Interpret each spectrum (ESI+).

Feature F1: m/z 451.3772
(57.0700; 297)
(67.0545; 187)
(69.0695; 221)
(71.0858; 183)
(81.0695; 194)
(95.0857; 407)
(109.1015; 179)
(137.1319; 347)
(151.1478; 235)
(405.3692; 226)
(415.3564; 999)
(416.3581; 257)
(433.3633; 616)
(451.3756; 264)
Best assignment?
The ion is best explained as C28H51O4+.
Peak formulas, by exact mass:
- 451.3756 C28H51O4+ precursor
- 433.3633 C28H49O3+ (loss of H2O)
- 415.3564 C28H47O2+ (loss of 2 H2O)
- 405.3692 C27H49O2+ (loss of CH2O2)
- 151.1478 C11H19+
- 137.1319 C10H17+
- 109.1015 C8H13+
- 95.0857 C7H11+
- 81.0695 C6H9+
- 71.0858 C5H11+
- 69.0695 C5H9+
- 67.0545 C5H7+
- 57.0700 C4H9+

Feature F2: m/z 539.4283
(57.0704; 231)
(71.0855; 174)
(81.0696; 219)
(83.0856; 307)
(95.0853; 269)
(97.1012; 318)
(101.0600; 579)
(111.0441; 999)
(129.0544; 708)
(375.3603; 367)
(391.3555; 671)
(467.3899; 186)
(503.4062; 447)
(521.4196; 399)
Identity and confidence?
Level 4: C32H58O6 | [M+H]+.
Peak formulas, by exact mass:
- 521.4196 C32H57O5+ (loss of H2O)
- 503.4062 C32H55O4+ (loss of 2 H2O)
- 467.3899 C32H51O2+ (loss of H8O4)
- 391.3555 C26H47O2+
- 375.3603 C26H47O+
- 129.0544 C6H9O3+
- 111.0441 C6H7O2+
- 101.0600 C5H9O2+
- 97.1012 C7H13+
- 95.0853 C7H11+
- 83.0856 C6H11+
- 81.0696 C6H9+
- 71.0855 C5H11+
- 57.0704 C4H9+

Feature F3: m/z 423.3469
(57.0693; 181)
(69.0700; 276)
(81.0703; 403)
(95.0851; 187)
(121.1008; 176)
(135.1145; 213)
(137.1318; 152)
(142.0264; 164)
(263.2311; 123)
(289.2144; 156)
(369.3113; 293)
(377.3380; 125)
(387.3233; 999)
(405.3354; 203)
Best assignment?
Ion C26H47O4+, likely [M+H]+ of C26H46O4; structure open.
Peak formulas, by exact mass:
- 405.3354 C26H45O3+ (loss of H2O)
- 387.3233 C26H43O2+ (loss of 2 H2O)
- 377.3380 C25H45O2+ (loss of CH2O2)
- 142.0264 C6H6O4+•
- 137.1318 C10H17+
- 121.1008 C9H13+
- 95.0851 C7H11+
- 81.0703 C6H9+
- 69.0700 C5H9+
- 57.0693 C4H9+

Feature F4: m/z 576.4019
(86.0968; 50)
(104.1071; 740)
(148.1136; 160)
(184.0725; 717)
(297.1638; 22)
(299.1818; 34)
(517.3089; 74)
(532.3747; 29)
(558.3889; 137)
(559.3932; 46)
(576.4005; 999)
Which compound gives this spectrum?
[M+H]+ of LPC 22:2, C30H58NO7P (rule-based lipid annotation).
Peak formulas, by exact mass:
- 576.4005 C30H59NO7P+ precursor
- 558.3889 C30H57NO6P+ (loss of H2O)
- 184.0725 C5H15NO4P+
- 104.1071 C5H14NO+
- 86.0968 C5H12N+

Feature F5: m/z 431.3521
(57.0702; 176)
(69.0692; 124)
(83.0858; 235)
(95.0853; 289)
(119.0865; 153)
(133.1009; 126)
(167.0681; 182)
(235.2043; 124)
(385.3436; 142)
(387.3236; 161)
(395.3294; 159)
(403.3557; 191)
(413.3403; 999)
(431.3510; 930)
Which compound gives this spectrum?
Composition C28H47O3+; not identified further.
Peak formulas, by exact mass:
- 431.3510 C28H47O3+ precursor
- 413.3403 C28H45O2+ (loss of H2O)
- 403.3557 C27H47O2+ (loss of CO)
- 395.3294 C28H43O+ (loss of 2 H2O)
- 387.3236 C26H43O2+ (loss of C2H4O)
- 385.3436 C27H45O+ (loss of CH2O2)
- 235.2043 C16H27O+
- 133.1009 C10H13+
- 119.0865 C9H11+
- 95.0853 C7H11+
- 83.0858 C6H11+
- 69.0692 C5H9+
- 57.0702 C4H9+

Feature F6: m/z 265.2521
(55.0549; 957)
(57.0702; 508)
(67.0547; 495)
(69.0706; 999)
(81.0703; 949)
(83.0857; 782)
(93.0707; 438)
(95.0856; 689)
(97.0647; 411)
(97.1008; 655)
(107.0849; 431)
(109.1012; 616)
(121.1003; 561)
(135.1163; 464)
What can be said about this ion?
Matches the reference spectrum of FA 18:1: C18H34O2, ion [M+H-H2O]+. Compound class: fatty acid.
Peak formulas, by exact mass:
- 135.1163 C10H15+
- 121.1003 C9H13+
- 109.1012 C8H13+
- 107.0849 C8H11+
- 97.1008 C7H13+
- 97.0647 C6H9O+
- 95.0856 C7H11+
- 93.0707 C7H9+
- 83.0857 C6H11+
- 81.0703 C6H9+
- 69.0706 C5H9+
- 67.0547 C5H7+
- 57.0702 C4H9+
- 55.0549 C4H7+

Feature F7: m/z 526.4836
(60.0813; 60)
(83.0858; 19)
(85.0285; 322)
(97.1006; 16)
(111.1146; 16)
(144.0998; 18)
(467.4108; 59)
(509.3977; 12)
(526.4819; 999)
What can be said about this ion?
[M+H]+ of CAR 25:0, C32H63NO4 (rule-based lipid annotation).
Peak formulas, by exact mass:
- 526.4819 C32H64NO4+ precursor
- 467.4108 C29H55O4+ (loss of C3H9N)
- 97.1006 C7H13+
- 85.0285 C4H5O2+
- 83.0858 C6H11+
- 60.0813 C3H10N+

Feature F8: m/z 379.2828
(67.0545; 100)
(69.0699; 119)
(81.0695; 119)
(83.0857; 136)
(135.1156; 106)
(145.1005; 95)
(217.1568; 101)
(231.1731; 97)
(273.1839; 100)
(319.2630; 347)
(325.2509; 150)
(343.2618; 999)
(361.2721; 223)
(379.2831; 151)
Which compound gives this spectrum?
Composition C23H39O4+; not identified further.
Peak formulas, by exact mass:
- 379.2831 C23H39O4+ precursor
- 361.2721 C23H37O3+ (loss of H2O)
- 343.2618 C23H35O2+ (loss of 2 H2O)
- 325.2509 C23H33O+ (loss of 3 H2O)
- 319.2630 C21H35O2+ (loss of C2H4O2)
- 231.1731 C16H23O+
- 217.1568 C15H21O+
- 145.1005 C11H13+
- 135.1156 C10H15+
- 83.0857 C6H11+
- 81.0695 C6H9+
- 69.0699 C5H9+
- 67.0545 C5H7+

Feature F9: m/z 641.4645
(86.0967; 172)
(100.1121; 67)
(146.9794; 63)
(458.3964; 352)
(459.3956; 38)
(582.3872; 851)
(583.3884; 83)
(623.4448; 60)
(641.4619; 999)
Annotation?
Ion C33H67N2NaO6P+, likely [M+Na]+ of C33H67N2O6P; structure open.
Peak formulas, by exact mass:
- 641.4619 C33H67N2NaO6P+ precursor
- 582.3872 C30H58NNaO6P+ (loss of C3H9N)
- 100.1121 C6H14N+
- 86.0967 C5H12N+

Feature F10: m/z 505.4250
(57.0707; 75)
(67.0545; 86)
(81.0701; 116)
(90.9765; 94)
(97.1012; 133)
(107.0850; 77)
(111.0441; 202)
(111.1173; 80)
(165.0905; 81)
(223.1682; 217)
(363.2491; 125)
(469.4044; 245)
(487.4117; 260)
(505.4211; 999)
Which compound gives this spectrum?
Tentative composition C32H57O4+.
Peak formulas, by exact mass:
- 505.4211 C32H57O4+ precursor
- 487.4117 C32H55O3+ (loss of H2O)
- 469.4044 C32H53O2+ (loss of 2 H2O)
- 223.1682 C14H23O2+
- 165.0905 C10H13O2+
- 111.1173 C8H15+
- 111.0441 C6H7O2+
- 107.0850 C8H11+
- 97.1012 C7H13+
- 81.0701 C6H9+
- 67.0545 C5H7+
- 57.0707 C4H9+

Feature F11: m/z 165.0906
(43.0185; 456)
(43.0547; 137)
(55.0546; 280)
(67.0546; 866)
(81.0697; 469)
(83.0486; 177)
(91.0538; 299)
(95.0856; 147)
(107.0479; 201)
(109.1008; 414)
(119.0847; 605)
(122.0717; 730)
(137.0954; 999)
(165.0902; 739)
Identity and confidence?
Composition C10H13O2+; not identified further.
Peak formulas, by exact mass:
- 165.0902 C10H13O2+ precursor
- 137.0954 C9H13O+ (loss of CO)
- 122.0717 C8H10O+•
- 119.0847 C9H11+ (loss of CH2O2)
- 109.1008 C8H13+ (loss of C2O2)
- 107.0479 C7H7O+ (loss of C3H6O)
- 95.0856 C7H11+ (loss of C3H2O2)
- 91.0538 C7H7+ (loss of C3H6O2)
- 83.0486 C5H7O+ (loss of C5H6O)
- 81.0697 C6H9+ (loss of C4H4O2)
- 67.0546 C5H7+ (loss of C5H6O2)
- 55.0546 C4H7+
- 43.0547 C3H7+
- 43.0185 C2H3O+

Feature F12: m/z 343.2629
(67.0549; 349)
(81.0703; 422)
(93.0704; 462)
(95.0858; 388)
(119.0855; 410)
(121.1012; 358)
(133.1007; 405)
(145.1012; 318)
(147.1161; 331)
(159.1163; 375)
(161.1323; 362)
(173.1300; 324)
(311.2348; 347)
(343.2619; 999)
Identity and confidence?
Composition C23H35O2+; not identified further.
Peak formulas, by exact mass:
- 343.2619 C23H35O2+ precursor
- 311.2348 C22H31O+ (loss of CH4O)
- 161.1323 C12H17+
- 159.1163 C12H15+
- 147.1161 C11H15+
- 145.1012 C11H13+
- 133.1007 C10H13+
- 121.1012 C9H13+
- 119.0855 C9H11+
- 95.0858 C7H11+
- 93.0704 C7H9+
- 81.0703 C6H9+
- 67.0549 C5H7+

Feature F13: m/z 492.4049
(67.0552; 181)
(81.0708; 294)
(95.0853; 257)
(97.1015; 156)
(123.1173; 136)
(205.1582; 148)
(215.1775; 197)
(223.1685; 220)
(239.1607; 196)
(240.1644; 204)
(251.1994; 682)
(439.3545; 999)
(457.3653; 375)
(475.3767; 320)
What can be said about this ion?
Composition C30H54NO4+; not identified further.
Peak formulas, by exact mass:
- 475.3767 C30H51O4+ (loss of NH3)
- 457.3653 C30H49O3+ (loss of H2O + NH3)
- 439.3545 C30H47O2+ (loss of 2 H2O + NH3)
- 251.1994 C16H27O2+
- 223.1685 C14H23O2+
- 215.1775 C16H23+
- 205.1582 C14H21O+
- 123.1173 C9H15+
- 97.1015 C7H13+
- 95.0853 C7H11+
- 81.0708 C6H9+
- 67.0552 C5H7+

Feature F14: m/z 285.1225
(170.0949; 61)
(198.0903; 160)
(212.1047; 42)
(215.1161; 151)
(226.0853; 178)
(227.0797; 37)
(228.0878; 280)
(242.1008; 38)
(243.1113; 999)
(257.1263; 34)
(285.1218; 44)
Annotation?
Ion C16H17N2O3+, likely [M+H]+ of C16H16N2O3; structure open.
Peak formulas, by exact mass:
- 285.1218 C16H17N2O3+ precursor
- 243.1113 C14H15N2O2+ (loss of C2H2O)
- 228.0878 C13H12N2O2+•
- 226.0853 C14H12NO2+ (loss of C2H5NO)
- 215.1161 C13H15N2O+ (loss of C3H2O2)
- 198.0903 C13H12NO+ (loss of C3H5NO2)
- 170.0949 C12H12N+

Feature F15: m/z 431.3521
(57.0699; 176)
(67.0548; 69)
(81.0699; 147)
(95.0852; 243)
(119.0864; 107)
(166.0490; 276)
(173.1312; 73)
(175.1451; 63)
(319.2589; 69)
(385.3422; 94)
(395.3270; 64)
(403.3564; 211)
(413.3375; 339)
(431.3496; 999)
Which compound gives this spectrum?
Composition C28H47O3+; not identified further.
Peak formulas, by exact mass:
- 431.3496 C28H47O3+ precursor
- 413.3375 C28H45O2+ (loss of H2O)
- 403.3564 C27H47O2+ (loss of CO)
- 395.3270 C28H43O+ (loss of 2 H2O)
- 173.1312 C13H17+
- 119.0864 C9H11+
- 95.0852 C7H11+
- 81.0699 C6H9+
- 67.0548 C5H7+
- 57.0699 C4H9+

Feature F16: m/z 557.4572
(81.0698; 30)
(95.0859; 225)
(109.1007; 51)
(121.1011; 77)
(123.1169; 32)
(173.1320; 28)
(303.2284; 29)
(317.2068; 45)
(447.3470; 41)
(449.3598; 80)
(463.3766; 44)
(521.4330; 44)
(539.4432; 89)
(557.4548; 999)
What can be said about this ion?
Tentative composition C36H61O4+.
Peak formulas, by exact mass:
- 557.4548 C36H61O4+ precursor
- 539.4432 C36H59O3+ (loss of H2O)
- 521.4330 C36H57O2+ (loss of 2 H2O)
- 463.3766 C29H51O4+ (loss of C7H10)
- 449.3598 C28H49O4+
- 447.3470 C28H47O4+
- 173.1320 C13H17+
- 123.1169 C9H15+
- 121.1011 C9H13+
- 109.1007 C8H13+
- 95.0859 C7H11+
- 81.0698 C6H9+

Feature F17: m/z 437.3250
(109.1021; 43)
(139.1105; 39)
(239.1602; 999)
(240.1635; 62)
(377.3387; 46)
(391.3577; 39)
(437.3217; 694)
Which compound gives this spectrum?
Ion C24H46NaO5+, likely [M+Na]+ of C24H46O5; structure open.
Ranked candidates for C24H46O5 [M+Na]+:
- 3-(12-hydroxydodecanoyloxy)dodecanoic acid, CCCCCCCCCC(CC(=O)O)OC(=O)CCCCCCCCCCCO: 20%
- 2-(12-hydroxydodecanoyloxy)dodecanoic acid, CCCCCCCCCCC(OC(=O)CCCCCCCCCCCO)C(=O)O: 9%
- none of these: 71%
Peak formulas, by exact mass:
- 437.3217 C24H46NaO5+ precursor
- 239.1602 C12H24NaO3+
- 109.1021 C8H13+

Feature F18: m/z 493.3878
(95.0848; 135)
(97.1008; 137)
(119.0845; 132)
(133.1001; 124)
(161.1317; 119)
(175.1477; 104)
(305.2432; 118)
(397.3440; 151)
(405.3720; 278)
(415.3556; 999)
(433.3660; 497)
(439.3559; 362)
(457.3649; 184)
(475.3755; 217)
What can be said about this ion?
Composition C30H53O5+; not identified further.
Peak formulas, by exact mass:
- 475.3755 C30H51O4+ (loss of H2O)
- 457.3649 C30H49O3+ (loss of 2 H2O)
- 439.3559 C30H47O2+ (loss of 3 H2O)
- 433.3660 C28H49O3+ (loss of C2H4O2)
- 415.3556 C28H47O2+ (loss of C2H6O3)
- 405.3720 C27H49O2+ (loss of C3H4O3)
- 397.3440 C28H45O+ (loss of C2H8O4)
- 175.1477 C13H19+
- 161.1317 C12H17+
- 133.1001 C10H13+
- 119.0845 C9H11+
- 97.1008 C7H13+
- 95.0848 C7H11+

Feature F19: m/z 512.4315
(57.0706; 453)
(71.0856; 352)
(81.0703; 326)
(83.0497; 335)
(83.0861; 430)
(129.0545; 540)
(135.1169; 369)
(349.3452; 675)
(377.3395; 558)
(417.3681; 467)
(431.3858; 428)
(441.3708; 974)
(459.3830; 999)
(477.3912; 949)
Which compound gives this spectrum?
Composition C30H58NO5+; not identified further.
Peak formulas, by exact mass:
- 477.3912 C30H53O4+ (loss of H2O + NH3)
- 459.3830 C30H51O3+ (loss of 2 H2O + NH3)
- 441.3708 C30H49O2+ (loss of H9NO3)
- 431.3858 C29H51O2+ (loss of CH7NO3)
- 377.3395 C25H45O2+
- 349.3452 C24H45O+
- 135.1169 C10H15+
- 129.0545 C6H9O3+
- 83.0861 C6H11+
- 83.0497 C5H7O+
- 81.0703 C6H9+
- 71.0856 C5H11+
- 57.0706 C4H9+

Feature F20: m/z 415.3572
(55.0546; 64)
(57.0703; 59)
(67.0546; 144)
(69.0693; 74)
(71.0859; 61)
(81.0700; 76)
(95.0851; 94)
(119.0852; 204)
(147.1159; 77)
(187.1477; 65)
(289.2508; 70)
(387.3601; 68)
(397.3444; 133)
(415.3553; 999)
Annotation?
Tentative composition C28H47O2+.
Peak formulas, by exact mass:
- 415.3553 C28H47O2+ precursor
- 397.3444 C28H45O+ (loss of H2O)
- 387.3601 C27H47O+ (loss of CO)
- 289.2508 C20H33O+
- 187.1477 C14H19+
- 147.1159 C11H15+
- 119.0852 C9H11+
- 95.0851 C7H11+
- 81.0700 C6H9+
- 71.0859 C5H11+
- 69.0693 C5H9+
- 67.0546 C5H7+
- 57.0703 C4H9+
- 55.0546 C4H7+

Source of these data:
Organism: Homo sapiens
Mass spectrometer: 6545 Q-TOF LC/MS
Data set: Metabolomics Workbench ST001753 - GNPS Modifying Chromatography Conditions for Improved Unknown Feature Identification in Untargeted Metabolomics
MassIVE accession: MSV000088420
